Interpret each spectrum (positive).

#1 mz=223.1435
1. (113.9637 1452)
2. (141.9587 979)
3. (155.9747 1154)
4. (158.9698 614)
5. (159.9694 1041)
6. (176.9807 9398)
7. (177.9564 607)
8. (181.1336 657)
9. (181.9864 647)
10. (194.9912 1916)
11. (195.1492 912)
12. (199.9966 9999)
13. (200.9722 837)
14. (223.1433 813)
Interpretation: Not annotated. RT = 5.1 min

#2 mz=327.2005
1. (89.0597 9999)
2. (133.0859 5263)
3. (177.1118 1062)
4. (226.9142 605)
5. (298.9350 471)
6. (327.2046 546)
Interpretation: heptaethylene glycol, OCCOCCOCCOCCOCCOCCOCCO; C14H30O8, [M+H]+. No standard was run. Likely class: Organooxygen compounds. RT = 5.5 min.
Peaks:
m/z 89.0597 C4H9O2+
m/z 133.0859 C6H13O3+
m/z 177.1118 C8H17O4+
m/z 327.2046 C14H31O8+ precursor
Chance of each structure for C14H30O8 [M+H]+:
heptaethylene glycol, OCCOCCOCCOCCOCCOCCOCCO 0.98
other 0.02

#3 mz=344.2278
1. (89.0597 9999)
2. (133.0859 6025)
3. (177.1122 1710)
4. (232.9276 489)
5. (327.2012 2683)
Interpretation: heptaethylene glycol, OCCOCCOCCOCCOCCOCCOCCO; C14H30O8, [M+NH4]+. No standard was run. Likely class: Organooxygen compounds. RT = 6.7 min.
Peaks:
m/z 89.0597 C4H9O2+
m/z 133.0859 C6H13O3+
m/z 177.1122 C8H17O4+
m/z 327.2012 C14H31O8+
Chance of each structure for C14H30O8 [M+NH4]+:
heptaethylene glycol, OCCOCCOCCOCCOCCOCCOCCO 0.96
other 0.04

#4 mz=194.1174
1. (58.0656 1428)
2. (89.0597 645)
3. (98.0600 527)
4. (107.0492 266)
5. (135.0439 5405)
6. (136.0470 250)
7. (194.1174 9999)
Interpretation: The ion is C11H16NO2+. RT = 7.4 min.
Peaks:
m/z 58.0656 C3H8N+
m/z 98.0600 C5H8NO+
m/z 107.0492 C7H7O+
m/z 135.0439 C8H7O2+
m/z 194.1174 C11H16NO2+ precursor
Chance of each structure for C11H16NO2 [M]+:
C[N+](C)(C)CC(=O)c1ccc(O)cc1 (in silico) 0.06
(4-carboxyphenyl)methyl-trimethylazanium, C[N+](C)(C)Cc1ccc(C(=O)O)cc1 0.04
other 0.90

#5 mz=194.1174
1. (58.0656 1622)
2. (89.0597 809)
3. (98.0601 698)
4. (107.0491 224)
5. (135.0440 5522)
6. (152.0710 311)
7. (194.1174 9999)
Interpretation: The ion is C11H16NO2+. RT = 6.9 min.
Peaks:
m/z 58.0656 C3H8N+
m/z 98.0601 C5H8NO+
m/z 107.0491 C7H7O+
m/z 135.0440 C8H7O2+
m/z 152.0710 C8H10NO2+
m/z 194.1174 C11H16NO2+ precursor
Chance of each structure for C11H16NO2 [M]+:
C[N+](C)(C)CC(=O)c1ccc(O)cc1 (in silico) 0.06
(4-carboxyphenyl)methyl-trimethylazanium, C[N+](C)(C)Cc1ccc(C(=O)O)cc1 0.04
other 0.90

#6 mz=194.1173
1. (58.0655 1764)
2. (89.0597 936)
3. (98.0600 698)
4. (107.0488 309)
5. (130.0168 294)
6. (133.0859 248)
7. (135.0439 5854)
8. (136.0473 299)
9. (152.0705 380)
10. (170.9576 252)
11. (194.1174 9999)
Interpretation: The ion is C11H16NO2+. RT = 6.4 min.
Peaks:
m/z 58.0655 C3H8N+
m/z 98.0600 C5H8NO+
m/z 107.0488 C7H7O+
m/z 135.0439 C8H7O2+
m/z 152.0705 C8H10NO2+
m/z 194.1174 C11H16NO2+ precursor
Chance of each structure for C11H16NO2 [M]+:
C[N+](C)(C)CC(=O)c1ccc(O)cc1 (in silico) 0.06
(4-carboxyphenyl)methyl-trimethylazanium, C[N+](C)(C)Cc1ccc(C(=O)O)cc1 0.04
other 0.90

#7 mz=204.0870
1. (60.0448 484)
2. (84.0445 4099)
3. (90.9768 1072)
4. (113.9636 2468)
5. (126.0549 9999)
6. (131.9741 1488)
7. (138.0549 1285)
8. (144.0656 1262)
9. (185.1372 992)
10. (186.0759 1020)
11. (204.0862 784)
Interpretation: The ion is C8H14NO5+. RT = 6.7 min.
Peaks:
m/z 60.0448 C2H6NO+
m/z 84.0445 C4H6NO+
m/z 126.0549 C6H8NO2+
m/z 138.0549 C7H8NO2+
m/z 144.0656 C6H10NO3+
m/z 186.0759 C8H12NO4+
m/z 204.0862 C8H14NO5+ precursor

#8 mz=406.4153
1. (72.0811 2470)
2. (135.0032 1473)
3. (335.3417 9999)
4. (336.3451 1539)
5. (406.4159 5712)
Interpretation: The ion is C26H52N3+. RT = 8.2 min.
Peaks:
m/z 72.0811 C4H10N+
m/z 335.3417 C22H43N2+
m/z 406.4159 C26H52N3+ precursor

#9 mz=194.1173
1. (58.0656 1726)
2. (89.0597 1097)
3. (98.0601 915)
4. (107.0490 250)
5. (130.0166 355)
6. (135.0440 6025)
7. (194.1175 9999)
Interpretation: The ion is C11H16NO2+. RT = 5.4 min.
Peaks:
m/z 58.0656 C3H8N+
m/z 98.0601 C5H8NO+
m/z 107.0490 C7H7O+
m/z 135.0440 C8H7O2+
m/z 194.1175 C11H16NO2+ precursor

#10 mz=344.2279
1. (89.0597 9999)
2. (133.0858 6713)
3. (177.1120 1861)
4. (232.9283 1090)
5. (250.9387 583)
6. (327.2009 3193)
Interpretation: heptaethylene glycol, OCCOCCOCCOCCOCCOCCOCCO; C14H30O8, [M+NH4]+. No standard was run. Likely class: Organooxygen compounds. RT = 6.2 min.
Peaks:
m/z 89.0597 C4H9O2+
m/z 133.0858 C6H13O3+
m/z 177.1120 C8H17O4+
m/z 327.2009 C14H31O8+
Chance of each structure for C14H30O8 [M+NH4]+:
heptaethylene glycol, OCCOCCOCCOCCOCCOCCOCCO 0.96
other 0.04

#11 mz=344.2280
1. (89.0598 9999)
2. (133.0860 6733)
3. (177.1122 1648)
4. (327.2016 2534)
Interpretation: heptaethylene glycol, OCCOCCOCCOCCOCCOCCOCCO; C14H30O8, [M+NH4]+. No standard was run. Likely class: Organooxygen compounds. RT = 7.7 min.
Peaks:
m/z 89.0598 C4H9O2+
m/z 133.0860 C6H13O3+
m/z 177.1122 C8H17O4+
m/z 327.2016 C14H31O8+
Chance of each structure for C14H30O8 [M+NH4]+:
heptaethylene glycol, OCCOCCOCCOCCOCCOCCOCCO 0.96
other 0.04

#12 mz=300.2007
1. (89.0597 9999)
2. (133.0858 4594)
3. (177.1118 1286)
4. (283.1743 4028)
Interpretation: Hexaethylene glycol, OCCOCCOCCOCCOCCOCCO; C12H26O7, [M+NH4]+. No standard was run. Likely class: Organooxygen compounds. RT = 7.6 min.
Peaks:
m/z 89.0597 C4H9O2+
m/z 133.0858 C6H13O3+
m/z 283.1743 C12H27O7+
Chance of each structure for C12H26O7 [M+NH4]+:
Hexaethylene glycol, OCCOCCOCCOCCOCCOCCO 0.94
other 0.06

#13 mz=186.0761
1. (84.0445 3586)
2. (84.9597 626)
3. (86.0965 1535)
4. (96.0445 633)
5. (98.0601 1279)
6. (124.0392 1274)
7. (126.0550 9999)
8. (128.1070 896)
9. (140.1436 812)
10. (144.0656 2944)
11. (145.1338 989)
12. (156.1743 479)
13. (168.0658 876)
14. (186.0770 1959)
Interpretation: The ion is C8H12NO4+. RT = 8.0 min.
Peaks:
m/z 84.0445 C4H6NO+
m/z 86.0965 C5H12N+
m/z 96.0445 C5H6NO+
m/z 98.0601 C5H8NO+
m/z 124.0392 C6H6NO2+
m/z 126.0550 C6H8NO2+
m/z 144.0656 C6H10NO3+
m/z 168.0658 C8H10NO3+
m/z 186.0770 C8H12NO4+ precursor
Chance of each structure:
CC(=O)NC1C2OCC(O2)C(O)C1O as [M+H-H2O]+ 0.06
N-acetylglucosamine, CC(=O)NC1C(O)OC(CO)C(O)C1O as [M+H-2H2O]+ 0.05
CC(=O)NC1=CC(O)C(CO)OC1O as [M+H-H2O]+ 0.03
other 0.86

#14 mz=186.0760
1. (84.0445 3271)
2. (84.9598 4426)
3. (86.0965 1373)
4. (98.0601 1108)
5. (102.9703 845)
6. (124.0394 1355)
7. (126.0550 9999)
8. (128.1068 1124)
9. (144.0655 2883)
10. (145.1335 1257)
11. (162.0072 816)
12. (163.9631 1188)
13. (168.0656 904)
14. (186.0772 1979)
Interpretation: The ion is C8H12NO4+. RT = 6.9 min.
Peaks:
m/z 84.0445 C4H6NO+
m/z 86.0965 C5H12N+
m/z 98.0601 C5H8NO+
m/z 124.0394 C6H6NO2+
m/z 126.0550 C6H8NO2+
m/z 144.0655 C6H10NO3+
m/z 168.0656 C8H10NO3+
m/z 186.0772 C8H12NO4+ precursor
Chance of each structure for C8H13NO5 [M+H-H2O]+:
CC(=O)NC1C2OCC(O2)C(O)C1O 0.16
other 0.84

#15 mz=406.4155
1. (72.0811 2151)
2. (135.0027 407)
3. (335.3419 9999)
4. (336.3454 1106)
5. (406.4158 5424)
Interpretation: The ion is C26H52N3+. RT = 7.7 min.
Peaks:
m/z 72.0811 C4H10N+
m/z 335.3419 C22H43N2+
m/z 406.4158 C26H52N3+ precursor

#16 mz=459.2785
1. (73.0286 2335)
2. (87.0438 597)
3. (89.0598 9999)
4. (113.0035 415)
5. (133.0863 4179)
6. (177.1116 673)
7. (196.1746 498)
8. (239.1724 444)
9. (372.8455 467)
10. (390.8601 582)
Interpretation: decaethylene glycol, OCCOCCOCCOCCOCCOCCOCCOCCOCCOCCO; C20H42O11, [M+H]+. No standard was run. Likely class: Organooxygen compounds. RT = 6.9 min.
Peaks:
m/z 73.0286 C3H5O2+
m/z 87.0438 C4H7O2+
m/z 89.0598 C4H9O2+
m/z 133.0863 C6H13O3+
m/z 177.1116 C8H17O4+
Chance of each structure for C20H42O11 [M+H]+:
decaethylene glycol, OCCOCCOCCOCCOCCOCCOCCOCCOCCOCCO 0.91
other 0.09

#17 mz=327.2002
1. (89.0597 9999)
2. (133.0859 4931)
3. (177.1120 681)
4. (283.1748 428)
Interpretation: heptaethylene glycol, OCCOCCOCCOCCOCCOCCOCCO; C14H30O8, [M+H]+. No standard was run. Likely class: Organooxygen compounds. RT = 6.6 min.
Peaks:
m/z 89.0597 C4H9O2+
m/z 133.0859 C6H13O3+
m/z 177.1120 C8H17O4+
m/z 283.1748 C12H27O7+
Chance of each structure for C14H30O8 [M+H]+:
heptaethylene glycol, OCCOCCOCCOCCOCCOCCOCCO 0.98
other 0.02

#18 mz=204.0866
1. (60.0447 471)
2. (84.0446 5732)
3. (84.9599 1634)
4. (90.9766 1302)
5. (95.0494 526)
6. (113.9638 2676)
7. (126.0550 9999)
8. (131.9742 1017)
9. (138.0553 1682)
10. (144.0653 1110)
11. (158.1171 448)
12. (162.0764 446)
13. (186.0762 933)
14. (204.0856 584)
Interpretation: The ion is C8H14NO5+. Likely class: Organooxygen compounds. RT = 5.9 min.
Peaks:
m/z 60.0447 C2H6NO+
m/z 84.0446 C4H6NO+
m/z 95.0494 C6H7O+
m/z 126.0550 C6H8NO2+
m/z 138.0553 C7H8NO2+
m/z 144.0653 C6H10NO3+
m/z 162.0764 C6H12NO4+
m/z 186.0762 C8H12NO4+
m/z 204.0856 C8H14NO5+ precursor

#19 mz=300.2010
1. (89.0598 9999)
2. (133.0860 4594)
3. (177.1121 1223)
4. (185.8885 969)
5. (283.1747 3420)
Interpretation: Hexaethylene glycol, OCCOCCOCCOCCOCCOCCO; C12H26O7, [M+NH4]+. No standard was run. Likely class: Organooxygen compounds. RT = 8.6 min.
Peaks:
m/z 89.0598 C4H9O2+
m/z 133.0860 C6H13O3+
m/z 283.1747 C12H27O7+
Chance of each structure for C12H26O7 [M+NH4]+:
Hexaethylene glycol, OCCOCCOCCOCCOCCOCCO 0.94
other 0.06

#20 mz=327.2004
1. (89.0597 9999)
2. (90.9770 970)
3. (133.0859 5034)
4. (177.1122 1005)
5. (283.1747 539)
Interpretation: heptaethylene glycol, OCCOCCOCCOCCOCCOCCOCCO; C14H30O8, [M+H]+. No standard was run. Likely class: Organooxygen compounds. RT = 7.5 min.
Peaks:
m/z 89.0597 C4H9O2+
m/z 133.0859 C6H13O3+
m/z 177.1122 C8H17O4+
m/z 283.1747 C12H27O7+
Chance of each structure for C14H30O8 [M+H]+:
heptaethylene glycol, OCCOCCOCCOCCOCCOCCOCCO 0.98
other 0.02

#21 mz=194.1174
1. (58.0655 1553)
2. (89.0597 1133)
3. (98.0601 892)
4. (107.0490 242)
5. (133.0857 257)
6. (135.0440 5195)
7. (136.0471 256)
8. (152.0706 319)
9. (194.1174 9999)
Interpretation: The ion is C11H16NO2+. RT = 4.9 min.
Peaks:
m/z 58.0655 C3H8N+
m/z 98.0601 C5H8NO+
m/z 107.0490 C7H7O+
m/z 135.0440 C8H7O2+
m/z 152.0706 C8H10NO2+
m/z 194.1174 C11H16NO2+ precursor
Chance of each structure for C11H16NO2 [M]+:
C[N+](C)(C)CC(=O)c1ccc(O)cc1 (in silico) 0.06
(4-carboxyphenyl)methyl-trimethylazanium, C[N+](C)(C)Cc1ccc(C(=O)O)cc1 0.04
other 0.90

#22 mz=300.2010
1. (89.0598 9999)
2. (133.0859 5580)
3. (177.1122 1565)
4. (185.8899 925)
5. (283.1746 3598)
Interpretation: Hexaethylene glycol, OCCOCCOCCOCCOCCOCCO; C12H26O7, [M+NH4]+. No standard was run. Likely class: Organooxygen compounds. RT = 8.1 min.
Peaks:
m/z 89.0598 C4H9O2+
m/z 133.0859 C6H13O3+
m/z 283.1746 C12H27O7+
Chance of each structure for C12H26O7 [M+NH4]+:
Hexaethylene glycol, OCCOCCOCCOCCOCCOCCO 0.94
other 0.06

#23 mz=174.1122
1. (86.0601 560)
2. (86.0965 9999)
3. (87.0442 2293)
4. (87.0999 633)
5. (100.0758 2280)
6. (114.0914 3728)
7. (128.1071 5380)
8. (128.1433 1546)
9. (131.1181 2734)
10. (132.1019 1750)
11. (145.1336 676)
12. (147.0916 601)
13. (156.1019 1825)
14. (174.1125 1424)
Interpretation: C8H16NO3+; most likely C8H15NO3 as [M+H]+. No structure assigned. Likely class: Carboxylic acids and derivatives. RT = 7.9 min.
Peaks:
m/z 86.0601 C4H8NO+
m/z 86.0965 C5H12N+
m/z 87.0442 C4H7O2+
m/z 100.0758 C5H10NO+
m/z 114.0914 C6H12NO+
m/z 128.1071 C7H14NO+
m/z 132.1019 C6H14NO2+
m/z 156.1019 C8H14NO2+
m/z 174.1125 C8H16NO3+ precursor
Chance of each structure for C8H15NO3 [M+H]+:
N-acetyl-l-leucine, CC(=O)NC(CC(C)C)C(=O)O 0.30
N-Acetyl-allo-isoleucine, CCC(C)C(NC(C)=O)C(=O)O 0.07
N-acetyl-d-norleucine, CCCCC(NC(C)=O)C(=O)O 0.04
other 0.59

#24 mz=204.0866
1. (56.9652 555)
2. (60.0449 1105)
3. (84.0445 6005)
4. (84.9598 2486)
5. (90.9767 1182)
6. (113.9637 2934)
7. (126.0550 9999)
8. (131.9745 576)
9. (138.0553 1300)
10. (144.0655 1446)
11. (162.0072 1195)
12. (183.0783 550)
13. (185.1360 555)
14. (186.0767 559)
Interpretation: The ion is C8H14NO5+. RT = 5.4 min.
Peaks:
m/z 60.0449 C2H6NO+
m/z 84.0445 C4H6NO+
m/z 126.0550 C6H8NO2+
m/z 138.0553 C7H8NO2+
m/z 144.0655 C6H10NO3+
m/z 186.0767 C8H12NO4+

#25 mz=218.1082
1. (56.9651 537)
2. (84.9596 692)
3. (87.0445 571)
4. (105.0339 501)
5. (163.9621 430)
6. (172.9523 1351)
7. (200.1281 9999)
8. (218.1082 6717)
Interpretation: Not annotated. RT = 6.0 min

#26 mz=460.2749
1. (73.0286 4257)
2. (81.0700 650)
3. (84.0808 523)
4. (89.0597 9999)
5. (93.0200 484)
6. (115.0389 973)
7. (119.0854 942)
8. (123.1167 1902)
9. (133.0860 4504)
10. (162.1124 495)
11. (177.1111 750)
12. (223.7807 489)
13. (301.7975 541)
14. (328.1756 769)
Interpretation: C19H42NO11+; most likely C19H38O11 as [M+NH4]+. No structure assigned. Likely class: Carboxylic acids and derivatives. RT = 5.0 min.
Peaks:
m/z 73.0286 C3H5O2+
m/z 81.0700 C6H9+
m/z 89.0597 C4H9O2+
m/z 115.0389 C5H7O3+
m/z 119.0854 C9H11+
m/z 123.1167 C9H15+
m/z 133.0860 C6H13O3+
m/z 162.1124 C7H16NO3+
m/z 328.1756 C16H26NO6+
Chance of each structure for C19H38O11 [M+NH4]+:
O=COCCOCCOCCOCCOCCOCCOCCOCCOCCO (in silico) 0.21
other 0.79

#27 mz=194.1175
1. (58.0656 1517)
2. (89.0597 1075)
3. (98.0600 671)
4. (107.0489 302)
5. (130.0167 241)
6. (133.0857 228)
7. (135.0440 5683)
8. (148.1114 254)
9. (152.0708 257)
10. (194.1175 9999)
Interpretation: The ion is C11H16NO2+. RT = 5.9 min.
Peaks:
m/z 58.0656 C3H8N+
m/z 98.0600 C5H8NO+
m/z 107.0489 C7H7O+
m/z 135.0440 C8H7O2+
m/z 148.1114 C10H14N+
m/z 152.0708 C8H10NO2+
m/z 194.1175 C11H16NO2+ precursor
Chance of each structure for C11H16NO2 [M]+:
C[N+](C)(C)CC(=O)c1ccc(O)cc1 (in silico) 0.06
(4-carboxyphenyl)methyl-trimethylazanium, C[N+](C)(C)Cc1ccc(C(=O)O)cc1 0.04
other 0.90

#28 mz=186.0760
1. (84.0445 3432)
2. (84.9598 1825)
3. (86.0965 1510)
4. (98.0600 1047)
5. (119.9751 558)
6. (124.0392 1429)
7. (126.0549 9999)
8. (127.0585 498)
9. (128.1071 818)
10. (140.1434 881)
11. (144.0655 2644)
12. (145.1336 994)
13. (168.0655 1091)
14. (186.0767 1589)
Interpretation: The ion is C8H12NO4+. RT = 7.4 min.
Peaks:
m/z 84.0445 C4H6NO+
m/z 86.0965 C5H12N+
m/z 98.0600 C5H8NO+
m/z 124.0392 C6H6NO2+
m/z 126.0549 C6H8NO2+
m/z 144.0655 C6H10NO3+
m/z 168.0655 C8H10NO3+
m/z 186.0767 C8H12NO4+ precursor
Chance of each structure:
CC(=O)NC1C2OCC(O2)C(O)C1O as [M+H-H2O]+ 0.06
N-acetylglucosamine, CC(=O)NC1C(O)OC(CO)C(O)C1O as [M+H-2H2O]+ 0.05
CC(=O)NC1=CC(O)C(CO)OC1O as [M+H-H2O]+ 0.03
other 0.86

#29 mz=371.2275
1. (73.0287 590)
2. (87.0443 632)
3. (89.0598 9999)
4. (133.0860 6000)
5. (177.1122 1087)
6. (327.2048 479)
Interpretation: Octaethylene glycol, OCCOCCOCCOCCOCCOCCOCCOCCO; C16H34O9, [M+H]+. No standard was run. Likely class: Organooxygen compounds. RT = 6.7 min.
Peaks:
m/z 73.0287 C3H5O2+
m/z 87.0443 C4H7O2+
m/z 89.0598 C4H9O2+
m/z 133.0860 C6H13O3+
m/z 177.1122 C8H17O4+
Chance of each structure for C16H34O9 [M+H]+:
Octaethylene glycol, OCCOCCOCCOCCOCCOCCOCCOCCO 0.91
other 0.09

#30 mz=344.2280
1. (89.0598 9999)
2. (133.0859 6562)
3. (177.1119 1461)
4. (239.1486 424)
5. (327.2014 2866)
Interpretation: heptaethylene glycol, OCCOCCOCCOCCOCCOCCOCCO; C14H30O8, [M+NH4]+. No standard was run. Likely class: Organooxygen compounds. RT = 8.7 min.
Peaks:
m/z 89.0598 C4H9O2+
m/z 133.0859 C6H13O3+
m/z 177.1119 C8H17O4+
m/z 239.1486 C10H23O6+
m/z 327.2014 C14H31O8+
Chance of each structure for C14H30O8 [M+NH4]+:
heptaethylene glycol, OCCOCCOCCOCCOCCOCCOCCO 0.96
other 0.04

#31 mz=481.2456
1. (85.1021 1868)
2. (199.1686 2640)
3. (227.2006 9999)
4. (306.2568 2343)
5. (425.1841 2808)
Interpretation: Unassigned. RT = 8.3 min

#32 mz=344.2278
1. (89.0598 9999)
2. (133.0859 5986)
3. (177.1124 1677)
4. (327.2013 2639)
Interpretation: heptaethylene glycol, OCCOCCOCCOCCOCCOCCOCCO; C14H30O8, [M+NH4]+. No standard was run. Likely class: Organooxygen compounds. RT = 8.2 min.
Peaks:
m/z 89.0598 C4H9O2+
m/z 133.0859 C6H13O3+
m/z 177.1124 C8H17O4+
m/z 327.2013 C14H31O8+
Chance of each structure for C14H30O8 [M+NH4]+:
heptaethylene glycol, OCCOCCOCCOCCOCCOCCOCCO 0.96
other 0.04

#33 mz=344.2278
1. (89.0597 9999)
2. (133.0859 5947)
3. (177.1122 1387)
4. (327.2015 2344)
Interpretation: heptaethylene glycol, OCCOCCOCCOCCOCCOCCOCCO; C14H30O8, [M+NH4]+. No standard was run. Likely class: Organooxygen compounds. RT = 7.2 min.
Peaks:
m/z 89.0597 C4H9O2+
m/z 133.0859 C6H13O3+
m/z 177.1122 C8H17O4+
m/z 327.2015 C14H31O8+
Chance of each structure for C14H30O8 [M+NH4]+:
heptaethylene glycol, OCCOCCOCCOCCOCCOCCOCCO 0.96
other 0.04

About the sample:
Acquired on: Q Exactive
Study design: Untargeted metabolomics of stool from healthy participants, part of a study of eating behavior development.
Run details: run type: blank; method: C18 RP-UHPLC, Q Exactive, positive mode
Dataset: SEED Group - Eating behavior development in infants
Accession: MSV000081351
